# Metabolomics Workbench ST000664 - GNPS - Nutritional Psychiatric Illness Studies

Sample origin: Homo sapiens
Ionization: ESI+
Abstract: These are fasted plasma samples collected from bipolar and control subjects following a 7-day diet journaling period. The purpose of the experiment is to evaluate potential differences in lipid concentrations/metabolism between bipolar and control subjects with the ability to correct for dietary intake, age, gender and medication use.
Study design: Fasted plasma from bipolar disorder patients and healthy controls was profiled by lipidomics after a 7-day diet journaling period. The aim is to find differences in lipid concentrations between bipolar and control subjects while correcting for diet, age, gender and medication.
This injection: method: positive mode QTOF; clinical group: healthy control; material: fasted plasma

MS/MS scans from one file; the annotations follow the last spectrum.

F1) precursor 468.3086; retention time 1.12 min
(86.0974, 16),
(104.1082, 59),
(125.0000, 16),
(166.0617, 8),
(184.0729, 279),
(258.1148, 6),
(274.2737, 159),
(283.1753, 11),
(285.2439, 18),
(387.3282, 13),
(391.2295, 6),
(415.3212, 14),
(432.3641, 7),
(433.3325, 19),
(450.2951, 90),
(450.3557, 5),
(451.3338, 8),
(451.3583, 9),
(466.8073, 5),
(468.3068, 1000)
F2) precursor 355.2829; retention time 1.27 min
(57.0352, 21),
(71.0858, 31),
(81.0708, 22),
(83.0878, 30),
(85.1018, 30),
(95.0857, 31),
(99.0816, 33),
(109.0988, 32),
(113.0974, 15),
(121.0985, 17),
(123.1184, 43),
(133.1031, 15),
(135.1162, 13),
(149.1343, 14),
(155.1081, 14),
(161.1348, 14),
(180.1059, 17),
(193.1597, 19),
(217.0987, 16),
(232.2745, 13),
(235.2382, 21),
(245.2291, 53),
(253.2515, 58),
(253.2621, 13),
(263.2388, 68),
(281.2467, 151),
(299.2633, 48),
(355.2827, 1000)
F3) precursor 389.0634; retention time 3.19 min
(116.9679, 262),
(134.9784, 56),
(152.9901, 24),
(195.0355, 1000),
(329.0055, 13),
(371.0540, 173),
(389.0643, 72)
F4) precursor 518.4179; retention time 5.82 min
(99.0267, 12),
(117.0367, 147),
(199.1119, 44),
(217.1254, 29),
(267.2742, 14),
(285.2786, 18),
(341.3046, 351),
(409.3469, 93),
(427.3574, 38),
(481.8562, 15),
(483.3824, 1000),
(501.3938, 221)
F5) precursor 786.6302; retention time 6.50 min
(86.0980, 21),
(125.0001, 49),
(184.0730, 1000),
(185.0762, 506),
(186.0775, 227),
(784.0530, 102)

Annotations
F1 (468.3086): The ion is C22H47NO7P+. Likely class: Glycerophospholipids. Estimated probability 1.00.
Fragment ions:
- m/z 468.3068 C22H47NO7P+ precursor
- m/z 285.2439 C17H33O3+
- m/z 274.2737 C16H36NO2+
- m/z 184.0729 C5H15NO4P+
- m/z 125.0000 C2H6O4P+
- m/z 104.1082 C5H14NO+
- m/z 86.0974 C5H12N+
F2 (355.2829): C21H39O4+; most likely C21H38O4 as [M+H]+. No structure assigned.
Fragment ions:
- m/z 355.2827 C21H39O4+ precursor
- m/z 281.2467 C18H33O2+ (C3H6O2 lost)
- m/z 263.2388 C18H31O+ (C3H8O3 lost)
- m/z 253.2515 C17H33O+
- m/z 193.1597 C13H21O+
- m/z 135.1162 C10H15+
- m/z 113.0974 C7H13O+
- m/z 99.0816 C6H11O+
- m/z 95.0857 C7H11+
- m/z 85.1018 C6H13+
- m/z 81.0708 C6H9+
- m/z 71.0858 C5H11+
Chance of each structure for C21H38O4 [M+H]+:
- oxiran-2-ylmethyl 8-(3-octyloxiran-2-yl)octanoate, CCCCCCCCC1OC1CCCCCCCC(=O)OCC1CO1, p=20%
- oxiran-2-ylmethyl 3-pentadecyloxirane-2-carboxylate, CCCCCCCCCCCCCCCC1OC1C(=O)OCC1CO1, p=13%
- other, p=67%
F3 (389.0634): Not annotated.
F4 (518.4179): Level 4: C32H52O4 | [M+NH4]+.
Fragment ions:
- m/z 501.3938 C32H53O4+ (NH3 lost)
- m/z 483.3824 C32H51O3+ (H2O + NH3 lost)
- m/z 409.3469 C29H45O+
- m/z 341.3046 C21H41O3+
- m/z 199.1119 C14H15O+
F5 (786.6302): The ion is best explained as C45H89NO7P+.
Fragment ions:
- m/z 184.0730 C5H15NO4P+
- m/z 125.0001 C2H6O4P+
